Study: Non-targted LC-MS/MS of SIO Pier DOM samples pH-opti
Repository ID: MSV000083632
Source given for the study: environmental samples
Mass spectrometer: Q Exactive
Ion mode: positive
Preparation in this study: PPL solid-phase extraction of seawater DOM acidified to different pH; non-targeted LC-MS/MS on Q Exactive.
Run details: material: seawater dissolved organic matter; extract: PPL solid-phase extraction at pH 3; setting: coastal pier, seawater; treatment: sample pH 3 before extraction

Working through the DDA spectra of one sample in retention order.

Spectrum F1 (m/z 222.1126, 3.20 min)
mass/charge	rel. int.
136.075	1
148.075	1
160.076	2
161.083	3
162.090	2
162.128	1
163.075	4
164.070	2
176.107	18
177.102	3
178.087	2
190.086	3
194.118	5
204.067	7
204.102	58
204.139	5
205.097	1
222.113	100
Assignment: Ion C12H16NO3+, likely [M+H]+ of C12H15NO3; structure open.
Fragment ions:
  222.113 = precursor
  204.102 = C12H14NO2+ loss of H2O
  194.118 = C11H16NO2+ loss of CO
  190.086 = C11H12NO2+ loss of CH4O
  176.107 = C11H14NO+ loss of CH2O2
  163.075 = C10H11O2+ loss of C2H5NO

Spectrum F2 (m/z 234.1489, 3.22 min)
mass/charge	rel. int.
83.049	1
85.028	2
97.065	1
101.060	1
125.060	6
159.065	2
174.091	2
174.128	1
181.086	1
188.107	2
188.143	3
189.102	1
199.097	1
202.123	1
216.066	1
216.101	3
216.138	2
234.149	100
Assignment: Ion formula C14H20NO2+; adduct and structure open.
Fragment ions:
  234.149 = precursor
  216.138 = C14H18NO+ loss of H2O
  202.123 = C13H16NO+ loss of CH4O
  188.143 = C13H18N+ loss of CH2O2
  188.107 = C12H14NO+ loss of C2H6O
  174.128 = C12H16N+ loss of C2H4O2
  174.091 = C11H12NO+ loss of C3H8O
  125.060 = C7H9O2+ loss of C7H11N
  101.060 = C5H9O2+ loss of C9H11N
  97.065 = C6H9O+ loss of C8H11NO
  85.028 = C4H5O2+ loss of C10H15N
  83.049 = C5H7O+ loss of C9H13NO

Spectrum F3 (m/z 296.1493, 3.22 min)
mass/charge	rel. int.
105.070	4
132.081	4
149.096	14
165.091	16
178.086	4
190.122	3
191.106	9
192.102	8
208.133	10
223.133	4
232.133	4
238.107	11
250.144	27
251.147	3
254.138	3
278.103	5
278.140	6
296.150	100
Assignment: Ion C15H22NO5+, likely [M+H]+ of C15H21NO5; structure open.
Fragment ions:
  296.150 = precursor
  254.138 = C13H20NO4+ loss of C2H2O
  250.144 = C14H20NO3+ loss of CH2O2
  238.107 = C12H16NO4+ loss of C3H6O
  232.133 = C14H18NO2+ loss of CH2O2 + H2O
  223.133 = C13H19O3+ loss of C2H3NO2
  208.133 = C12H18NO2+ loss of C3H4O3
  192.102 = C11H14NO2+ loss of C4H8O3
  191.106 = C12H15O2+ loss of C3H7NO3
  190.122 = C12H16NO+ loss of C3H6O4
  178.086 = C10H12NO2+ loss of C5H10O3
  165.091 = C10H13O2+ loss of C5H9NO3
  149.096 = C10H13O+ loss of C5H9NO4
  132.081 = C9H10N+ loss of C6H12O5
  105.070 = C8H9+ loss of C7H13NO5

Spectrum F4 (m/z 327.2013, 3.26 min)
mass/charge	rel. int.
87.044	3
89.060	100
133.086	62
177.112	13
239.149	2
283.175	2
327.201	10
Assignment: Ion formula C14H31O8+; adduct and structure open. Likely class: Organooxygen compounds.
Fragment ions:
  327.201 = precursor
  177.112 = C8H17O4+ loss of C6H14O4
  133.086 = C6H13O3+ loss of C8H18O5
  89.060 = C4H9O2+

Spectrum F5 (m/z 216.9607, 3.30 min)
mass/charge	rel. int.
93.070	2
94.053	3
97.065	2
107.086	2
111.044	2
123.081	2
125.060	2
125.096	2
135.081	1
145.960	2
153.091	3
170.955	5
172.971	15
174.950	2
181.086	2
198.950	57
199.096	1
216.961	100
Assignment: Ion C6H6BrN2O2+, likely [M+H]+ of C6H5BrN2O2; structure open.
Fragment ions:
  216.961 = precursor
  198.950 = C6H4BrN2O+ loss of H2O
  172.971 = C5H6BrN2+ loss of CO2
  170.955 = C5H4BrN2+ loss of CH2O2
Ranked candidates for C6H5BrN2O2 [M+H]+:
  0.18 O=C(O)C=Cc1[nH]cnc1Br (in silico)
  0.82 none of these

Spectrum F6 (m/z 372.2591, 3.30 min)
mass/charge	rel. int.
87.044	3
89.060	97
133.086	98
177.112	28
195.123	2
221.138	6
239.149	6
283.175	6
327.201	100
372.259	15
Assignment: Ion C16H38NO8+, likely [M+NH4]+ of C16H34O8; structure open. Likely class: Organooxygen compounds.
Fragment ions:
  372.259 = precursor
  327.201 = C14H31O8+ loss of C2H7N
  283.175 = C12H27O7+ loss of C4H11NO
  239.149 = C10H23O6+ loss of C6H15NO2
  177.112 = C8H17O4+ loss of C8H21NO4
  133.086 = C6H13O3+
  89.060 = C4H9O2+
Ranked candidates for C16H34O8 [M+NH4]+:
  0.20 CCOCCOCCOCCOCCOCCOCCOCCO
  0.80 none of these

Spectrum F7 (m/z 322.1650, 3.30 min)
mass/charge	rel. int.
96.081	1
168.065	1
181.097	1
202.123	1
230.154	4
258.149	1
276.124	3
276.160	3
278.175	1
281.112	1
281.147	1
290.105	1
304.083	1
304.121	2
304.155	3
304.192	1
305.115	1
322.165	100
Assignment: Ion C17H24NO5+, likely [M+H]+ of C17H23NO5; structure open.
Fragment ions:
  322.165 = precursor
  278.175 = C16H24NO3+ loss of CO2
  276.160 = C16H22NO3+ loss of CH2O2
  276.124 = C15H18NO4+ loss of C2H6O
  258.149 = C16H20NO2+ loss of CH2O2 + H2O
  230.154 = C15H20NO+ loss of C2H4O4
  202.123 = C13H16NO+ loss of C4H8O4
  168.065 = C8H10NO3+ loss of C9H14O2
  96.081 = C6H10N+

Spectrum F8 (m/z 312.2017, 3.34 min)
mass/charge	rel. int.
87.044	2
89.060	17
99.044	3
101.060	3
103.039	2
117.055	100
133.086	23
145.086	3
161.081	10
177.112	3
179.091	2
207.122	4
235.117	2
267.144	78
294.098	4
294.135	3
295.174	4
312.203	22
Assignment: Ion C13H30NO7+, likely [M+NH4]+ of C13H26O7; structure open.
Fragment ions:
  312.203 = precursor
  267.144 = C11H23O7+ loss of C2H7N
  207.122 = C9H19O5+ loss of C4H11NO2
  161.081 = C7H13O4+ loss of C6H17NO3
  133.086 = C6H13O3+ loss of C7H17NO4
  117.055 = C5H9O3+ loss of C8H21NO4
  89.060 = C4H9O2+
Ranked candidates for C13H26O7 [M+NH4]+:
  0.08 CCOCCOCCOCCOCCOCC(=O)OC
  0.07 CCOC(=O)CCOCCOCCOCCOCCO
  0.85 none of these

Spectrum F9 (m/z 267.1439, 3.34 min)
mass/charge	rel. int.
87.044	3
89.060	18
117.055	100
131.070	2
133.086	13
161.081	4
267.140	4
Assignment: Ion C11H23O7+, likely [M+H]+ of C11H22O7; structure open. Likely class: Carboxylic acids and derivatives.
Fragment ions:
  133.086 = C6H13O3+ loss of C5H10O4
  117.055 = C5H9O3+ loss of C6H14O4
  89.060 = C4H9O2+ loss of C7H14O5
Ranked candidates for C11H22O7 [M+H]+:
  0.37 COC(=O)COCCOCCOCCOCCO
  0.63 none of these

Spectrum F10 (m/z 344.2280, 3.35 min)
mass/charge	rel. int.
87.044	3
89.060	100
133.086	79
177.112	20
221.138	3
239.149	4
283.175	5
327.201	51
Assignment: [M+NH4]+ of C14H30O8: heptaethylene glycol, OCCOCCOCCOCCOCCOCCOCCO. Likely class: Organooxygen compounds.
Fragment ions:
  327.201 = C14H31O8+ loss of NH3
  283.175 = C12H27O7+ (piece *OCCOCCOCCOCCOCCOCCO)
  239.149 = C10H23O6+ (piece *OCCOCCOCCOCCOCCO)
  177.112 = C8H17O4+ (piece *CCOCCOCCOCCO)
  133.086 = C6H13O3+ (piece *CCOCCOCCO)
  89.060 = C4H9O2+ (piece *CCOCCO)
Ranked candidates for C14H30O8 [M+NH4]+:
  0.96 heptaethylene glycol, OCCOCCOCCOCCOCCOCCOCCO
  0.04 none of these

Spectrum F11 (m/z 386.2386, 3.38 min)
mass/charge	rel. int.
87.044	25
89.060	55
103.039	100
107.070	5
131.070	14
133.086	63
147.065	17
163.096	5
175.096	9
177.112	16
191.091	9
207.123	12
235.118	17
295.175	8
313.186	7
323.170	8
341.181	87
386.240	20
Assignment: Ion C16H36NO9+, likely [M+NH4]+ of C16H32O9; structure open.
Fragment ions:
  386.240 = precursor
  341.181 = C14H29O9+ loss of C2H7N
  323.170 = C14H27O8+ loss of C2H9NO
  313.186 = C13H29O8+ loss of C3H7NO
  295.175 = C13H27O7+ loss of C3H9NO2
  207.123 = C9H19O5+ loss of C7H17NO4
  191.091 = C8H15O5+ loss of C8H21NO4
  177.112 = C8H17O4+
  175.096 = C8H15O4+
  163.096 = C7H15O4+
  147.065 = C6H11O4+
  133.086 = C6H13O3+
  131.070 = C6H11O3+
  107.070 = C4H11O3+
  103.039 = C4H7O3+
  89.060 = C4H9O2+
  87.044 = C4H7O2+
Ranked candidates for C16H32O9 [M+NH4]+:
  0.14 CCOC(=O)COCCOCCOCCOCCOCCOCCO
  0.86 none of these

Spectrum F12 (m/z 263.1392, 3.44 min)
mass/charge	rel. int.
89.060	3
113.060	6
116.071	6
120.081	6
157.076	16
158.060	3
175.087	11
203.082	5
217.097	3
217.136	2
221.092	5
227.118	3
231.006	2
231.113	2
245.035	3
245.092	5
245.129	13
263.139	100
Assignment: Ion formula C14H19N2O3+; adduct and structure open.
Fragment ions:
  263.139 = precursor
  245.129 = C14H17N2O2+ loss of H2O
  231.113 = C13H15N2O2+ loss of CH4O
  227.118 = C14H15N2O+ loss of 2 H2O
  221.092 = C11H13N2O3+ loss of C3H6
  217.097 = C12H13N2O2+ loss of C2H6O
  175.087 = C10H11N2O+ loss of C4H8O2
  158.060 = C10H8NO+ loss of C4H11NO2
  157.076 = C10H9N2+ loss of C4H10O3
  120.081 = C8H10N+ loss of C6H9NO3
  116.071 = C5H10NO2+ loss of C9H9NO
  113.060 = C6H9O2+ loss of C8H10N2O

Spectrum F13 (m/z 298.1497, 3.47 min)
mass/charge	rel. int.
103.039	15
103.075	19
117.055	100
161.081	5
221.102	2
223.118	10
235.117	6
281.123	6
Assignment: Ion formula C11H24NO8+; adduct and structure open. Likely class: Carboxylic acids and derivatives.
Fragment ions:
  281.123 = C11H21O8+ loss of NH3
  235.117 = C10H19O6+ loss of CH5NO2
  223.118 = C9H19O6+ loss of C2H5NO2
  161.081 = C7H13O4+ loss of C4H11NO4
  117.055 = C5H9O3+ loss of C6H15NO5
  103.075 = C5H11O2+ loss of C6H13NO6
  103.039 = C4H7O3+ loss of C7H17NO5

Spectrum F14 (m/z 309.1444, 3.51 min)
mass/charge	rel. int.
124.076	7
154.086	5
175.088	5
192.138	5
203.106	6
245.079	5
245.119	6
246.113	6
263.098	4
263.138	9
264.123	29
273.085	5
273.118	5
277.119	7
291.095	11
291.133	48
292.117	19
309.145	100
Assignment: Ion formula C15H21N2O5+; adduct and structure open.
Fragment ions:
  309.145 = precursor
  292.117 = C15H18NO5+ loss of NH3
  291.133 = C15H19N2O4+ loss of H2O
  277.119 = C14H17N2O4+ loss of CH4O
  264.123 = C14H18NO4+ loss of CH3NO
  246.113 = C14H16NO3+ loss of CH5NO2
  203.106 = C13H15O2+ loss of C2H6N2O3
  192.138 = C12H18NO+ loss of C3H3NO4
  154.086 = C8H12NO2+ loss of C7H9NO3
  124.076 = C7H10NO+ loss of C8H11NO4

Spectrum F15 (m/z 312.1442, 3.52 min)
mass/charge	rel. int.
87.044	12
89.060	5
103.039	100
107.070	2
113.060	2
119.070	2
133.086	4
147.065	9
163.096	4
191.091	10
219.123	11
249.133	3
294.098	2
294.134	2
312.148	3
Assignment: Ion formula C15H22NO6+; adduct and structure open.
Fragment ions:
  219.123 = C10H19O5+ loss of C5H3NO
  191.091 = C8H15O5+ loss of C7H7NO
  147.065 = C6H11O4+ loss of C9H11NO2
  133.086 = C6H13O3+ loss of C9H9NO3
  103.039 = C4H7O3+
  89.060 = C4H9O2+
  87.044 = C4H7O2+

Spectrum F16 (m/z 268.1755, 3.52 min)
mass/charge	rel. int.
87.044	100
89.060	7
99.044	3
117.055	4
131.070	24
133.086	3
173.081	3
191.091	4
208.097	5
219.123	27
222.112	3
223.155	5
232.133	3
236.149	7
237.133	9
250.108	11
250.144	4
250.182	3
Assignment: Ion C11H26NO6+, likely [M+NH4]+ of C11H22O6; structure open.
Fragment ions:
  237.133 = C10H21O6+ loss of CH5N
  236.149 = C10H22NO5+ loss of CH4O
  223.155 = C10H23O5+ loss of CH3NO
  219.123 = C10H19O5+ loss of CH7NO
  131.070 = C6H11O3+ loss of C5H15NO3
  89.060 = C4H9O2+ loss of C7H17NO4
  87.044 = C4H7O2+ loss of C7H19NO4
Ranked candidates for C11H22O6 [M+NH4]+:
  0.12 methyl 3-[2-[2-(2-methoxyethoxy)ethoxy]ethoxy]propanoate, COCCOCCOCCOCCC(=O)OC
  0.88 none of these

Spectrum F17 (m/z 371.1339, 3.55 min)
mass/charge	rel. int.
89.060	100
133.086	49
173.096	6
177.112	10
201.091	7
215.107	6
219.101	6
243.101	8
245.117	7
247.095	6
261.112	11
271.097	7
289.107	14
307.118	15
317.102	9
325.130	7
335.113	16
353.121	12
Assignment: Ion C17H23O9+, likely [M+H]+ of C17H22O9; structure open.
Fragment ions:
  335.113 = C17H19O7+ loss of 2 H2O
  317.102 = C17H17O6+ loss of 3 H2O
  307.118 = C16H19O6+ loss of CH2O2 + H2O
  289.107 = C16H17O5+ loss of CH6O4
  271.097 = C16H15O4+ loss of CH8O5
  261.112 = C15H17O4+ loss of C2H6O5
  245.117 = C15H17O3+ loss of C2H6O6
  243.101 = C15H15O3+ loss of C2H8O6
  219.101 = C13H15O3+ loss of C4H8O6
  215.107 = C14H15O2+ loss of C3H8O7
  201.091 = C13H13O2+ loss of C4H10O7
  177.112 = C8H17O4+ loss of C9H6O5
  173.096 = C12H13O+ loss of C5H10O8
  133.086 = C6H13O3+
  89.060 = C4H9O2+

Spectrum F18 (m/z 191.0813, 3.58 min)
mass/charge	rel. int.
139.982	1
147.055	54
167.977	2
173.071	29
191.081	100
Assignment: Ion formula C10H11N2O2+; adduct and structure open.
Fragment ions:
  191.081 = precursor
  173.071 = C10H9N2O+ loss of H2O
  147.055 = C8H7N2O+ loss of C2H4O
Ranked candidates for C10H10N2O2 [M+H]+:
  0.10 3-(2-Hydroxyethyl)quinazolin-4(3H)-one, O=c1c2ccccc2ncn1CCO
  0.90 none of these

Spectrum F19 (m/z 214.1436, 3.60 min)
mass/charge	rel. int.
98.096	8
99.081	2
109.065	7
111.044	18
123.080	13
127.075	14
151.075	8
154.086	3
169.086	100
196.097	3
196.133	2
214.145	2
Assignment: Ion formula C11H20NO3+; adduct and structure open.
Fragment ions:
  214.145 = precursor
  169.086 = C9H13O3+ loss of C2H7N
  151.075 = C9H11O2+ loss of C2H9NO
  127.075 = C7H11O2+ loss of C4H9NO
  123.080 = C8H11O+ loss of C3H9NO2
  111.044 = C6H7O2+ loss of C5H13NO
  109.065 = C7H9O+ loss of C4H11NO2
  98.096 = C6H12N+ loss of C5H8O3

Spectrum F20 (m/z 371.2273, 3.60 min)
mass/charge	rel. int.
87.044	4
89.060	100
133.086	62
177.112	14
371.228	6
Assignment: Ion formula C16H35O9+; adduct and structure open. Likely class: Organooxygen compounds.
Fragment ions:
  371.228 = precursor
  177.112 = C8H17O4+ loss of C8H18O5
  133.086 = C6H13O3+
  89.060 = C4H9O2+
  87.044 = C4H7O2+

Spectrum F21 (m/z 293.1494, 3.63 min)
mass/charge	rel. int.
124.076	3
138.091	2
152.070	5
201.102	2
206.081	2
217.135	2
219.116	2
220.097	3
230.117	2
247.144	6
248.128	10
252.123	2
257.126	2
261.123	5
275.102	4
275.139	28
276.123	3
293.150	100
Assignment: Ion C15H21N2O4+, likely [M+H]+ of C15H20N2O4; structure open.
Fragment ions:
  293.150 = precursor
  276.123 = C15H18NO4+ loss of NH3
  275.139 = C15H19N2O3+ loss of H2O
  261.123 = C14H17N2O3+ loss of CH4O
  252.123 = C13H18NO4+ loss of C2H3N
  248.128 = C14H18NO3+ loss of CH3NO
  247.144 = C14H19N2O2+ loss of CH2O2
  230.117 = C14H16NO2+ loss of CH5NO2
  220.097 = C12H14NO3+ loss of C3H7NO
  206.081 = C11H12NO3+ loss of C4H9NO
  201.102 = C12H13N2O+ loss of C3H8O3
  152.070 = C8H10NO2+ loss of C7H11NO2
  138.091 = C8H12NO+ loss of C7H9NO3
  124.076 = C7H10NO+ loss of C8H11NO3
Ranked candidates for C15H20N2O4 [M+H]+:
  0.05 Bripiodionen, CC(C)C1OC(=C2C(=O)C(CC(N)=O)N=C2O)C=CC1C
  0.05 Epiderstatin, CC1CC(C)C(O)=NC1=CC(=O)CC1CC(=O)N=C(O)C1
  0.90 none of these

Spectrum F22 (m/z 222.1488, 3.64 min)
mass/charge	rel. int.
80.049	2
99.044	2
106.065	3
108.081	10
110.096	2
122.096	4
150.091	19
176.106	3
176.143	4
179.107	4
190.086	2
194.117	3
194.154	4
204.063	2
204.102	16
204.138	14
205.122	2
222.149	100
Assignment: Ion formula C13H20NO2+; adduct and structure open.
Fragment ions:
  222.149 = precursor
  205.122 = C13H17O2+ loss of NH3
  204.138 = C13H18NO+ loss of H2O
  194.154 = C12H20NO+ loss of CO
  194.117 = C11H16NO2+ loss of C2H4
  179.107 = C11H15O2+ loss of C2H5N
  176.143 = C12H18N+ loss of CH2O2
  176.106 = C11H14NO+ loss of C2H6O
  150.091 = C9H12NO+ loss of C4H8O
  122.096 = C8H12N+ loss of C5H8O2
  110.096 = C7H12N+ loss of C6H8O2
  108.081 = C7H10N+ loss of C6H10O2
  106.065 = C7H8N+ loss of C6H12O2
  99.044 = C5H7O2+ loss of C8H13N
  80.049 = C5H6N+ loss of C8H14O2

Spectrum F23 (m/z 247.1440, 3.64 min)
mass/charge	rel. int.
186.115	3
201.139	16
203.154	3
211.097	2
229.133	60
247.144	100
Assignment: Ion formula C14H19N2O2+; adduct and structure open.
Fragment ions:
  247.144 = precursor
  229.133 = C14H17N2O+ loss of H2O
  203.154 = C13H19N2+ loss of CO2
  201.139 = C13H17N2+ loss of CH2O2

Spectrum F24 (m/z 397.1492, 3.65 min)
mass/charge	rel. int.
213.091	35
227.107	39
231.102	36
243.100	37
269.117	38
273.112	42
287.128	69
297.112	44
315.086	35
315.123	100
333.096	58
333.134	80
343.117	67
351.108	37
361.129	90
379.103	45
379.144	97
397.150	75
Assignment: Ion C19H25O9+, likely [M+H]+ of C19H24O9; structure open.
Fragment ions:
  397.150 = precursor
  361.129 = C19H21O7+ loss of 2 H2O
  351.108 = C17H19O8+ loss of C2H6O
  343.117 = C19H19O6+ loss of 3 H2O
  333.096 = C17H17O7+ loss of C2H8O2
  315.123 = C18H19O5+ loss of CH6O4
  315.086 = C17H15O6+ loss of C2H10O3
  297.112 = C18H17O4+ loss of CH8O5
  287.128 = C17H19O4+ loss of C2H6O5
  273.112 = C16H17O4+ loss of C3H8O5
  269.117 = C17H17O3+ loss of C2H8O6
  243.100 = C15H15O3+ loss of C4H10O6
  231.102 = C14H15O3+ loss of C5H10O6
  227.107 = C15H15O2+ loss of C4H10O7
  213.091 = C14H13O2+ loss of C5H12O7

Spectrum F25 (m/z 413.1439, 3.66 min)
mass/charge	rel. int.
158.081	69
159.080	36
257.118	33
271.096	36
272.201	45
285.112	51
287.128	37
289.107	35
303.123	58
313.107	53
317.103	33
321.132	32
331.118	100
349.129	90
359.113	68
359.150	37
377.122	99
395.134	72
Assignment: Ion C19H25O10+, likely [M+H]+ of C19H24O10; structure open.
Fragment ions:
  395.134 = C19H23O9+ loss of H2O
  377.122 = C19H21O8+ loss of 2 H2O
  359.113 = C19H19O7+ loss of 3 H2O
  349.129 = C18H21O7+ loss of CH2O2 + H2O
  331.118 = C18H19O6+ loss of CH6O4
  317.103 = C17H17O6+ loss of C2H8O4
  313.107 = C18H17O5+ loss of CH8O5
  303.123 = C17H19O5+ loss of C2H6O5
  289.107 = C16H17O5+ loss of C3H8O5
  287.128 = C17H19O4+ loss of C2H6O6
  285.112 = C17H17O4+ loss of C2H8O6
  271.096 = C16H15O4+ loss of C3H10O6
  257.118 = C16H17O3+ loss of C3H8O7
  159.080 = C11H11O+

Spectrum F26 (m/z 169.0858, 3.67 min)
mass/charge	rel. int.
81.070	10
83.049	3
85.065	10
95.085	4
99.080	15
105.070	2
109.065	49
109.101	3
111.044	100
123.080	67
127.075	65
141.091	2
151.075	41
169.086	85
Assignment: Ion formula C9H13O3+; adduct and structure open.
Fragment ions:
  169.086 = precursor
  151.075 = C9H11O2+ loss of H2O
  127.075 = C7H11O2+ loss of C2H2O
  123.080 = C8H11O+ loss of CH2O2
  111.044 = C6H7O2+ loss of C3H6O
  109.065 = C7H9O+ loss of C2H4O2
  99.080 = C6H11O+ loss of C3H2O2
  85.065 = C5H9O+ loss of C4H4O2
  81.070 = C6H9+ loss of C3H4O3
Ranked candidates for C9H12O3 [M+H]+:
  0.12 3-methyl-2-(3-oxobutyl)-2H-furan-5-one, CC(=O)CCC1OC(=O)C=C1C
  0.04 Epoxyoxophorone, CC1(C)CC(=O)C2OC2(C)C1=O
  0.03 2-(3-oxobutyl)cyclopentane-1,3-dione, CC(=O)CCC1C(=O)CCC1=O
  0.03 CC(=O)CCC1=C(C)COC1=O (in silico)
  0.78 none of these

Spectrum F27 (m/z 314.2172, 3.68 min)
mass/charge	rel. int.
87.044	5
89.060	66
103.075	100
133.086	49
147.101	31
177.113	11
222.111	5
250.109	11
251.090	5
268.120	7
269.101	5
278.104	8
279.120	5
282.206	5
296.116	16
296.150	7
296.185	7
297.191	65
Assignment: Ion C13H32NO7+, likely [M+NH4]+ of C13H28O7; structure open.
Fragment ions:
  297.191 = C13H29O7+ loss of NH3
  147.101 = C7H15O3+ loss of C6H17NO4
  133.086 = C6H13O3+ loss of C7H19NO4
  103.075 = C5H11O2+
  89.060 = C4H9O2+
  87.044 = C4H7O2+
Ranked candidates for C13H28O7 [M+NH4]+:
  0.46 hexaethylene glycol monomethyl ether, COCCOCCOCCOCCOCCOCCO
  0.54 none of these

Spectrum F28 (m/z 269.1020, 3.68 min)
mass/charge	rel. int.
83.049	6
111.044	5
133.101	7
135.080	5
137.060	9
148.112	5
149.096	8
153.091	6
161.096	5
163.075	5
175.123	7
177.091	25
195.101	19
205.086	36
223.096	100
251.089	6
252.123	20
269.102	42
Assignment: Ion C13H17O6+, likely [M+H]+ of C13H16O6; structure open.
Fragment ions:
  269.102 = precursor
  223.096 = C12H15O4+ loss of CH2O2
  205.086 = C12H13O3+ loss of CH2O2 + H2O
  195.101 = C11H15O3+ loss of C2H2O3
  177.091 = C11H13O2+ loss of C2H4O4
  163.075 = C10H11O2+ loss of C3H6O4
  161.096 = C11H13O+ loss of C2H4O5
  153.091 = C9H13O2+ loss of C4H4O4
  149.096 = C10H13O+ loss of C3H4O5
  137.060 = C8H9O2+ loss of C5H8O4
  135.080 = C9H11O+ loss of C4H6O5
  133.101 = C10H13+ loss of C3H4O6
  111.044 = C6H7O2+ loss of C7H10O4
  83.049 = C5H7O+ loss of C8H10O5

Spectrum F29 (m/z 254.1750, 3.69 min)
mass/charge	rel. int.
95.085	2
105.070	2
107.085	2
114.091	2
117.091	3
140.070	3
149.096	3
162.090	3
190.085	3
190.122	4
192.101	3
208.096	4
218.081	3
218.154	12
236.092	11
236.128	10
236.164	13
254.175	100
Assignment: Ion formula C14H24NO3+; adduct and structure open.
Fragment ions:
  254.175 = precursor
  236.164 = C14H22NO2+ loss of H2O
  218.154 = C14H20NO+ loss of 2 H2O
  192.101 = C11H14NO2+ loss of C3H10O
  190.122 = C12H16NO+ loss of C2H8O2
  149.096 = C10H13O+ loss of C4H11NO2
  140.070 = C7H10NO2+ loss of C7H14O
  117.091 = C6H13O2+ loss of C8H11NO
  114.091 = C6H12NO+ loss of C8H12O2
  107.085 = C8H11+ loss of C6H13NO3
  105.070 = C8H9+ loss of C6H15NO3
  95.085 = C7H11+ loss of C7H13NO3
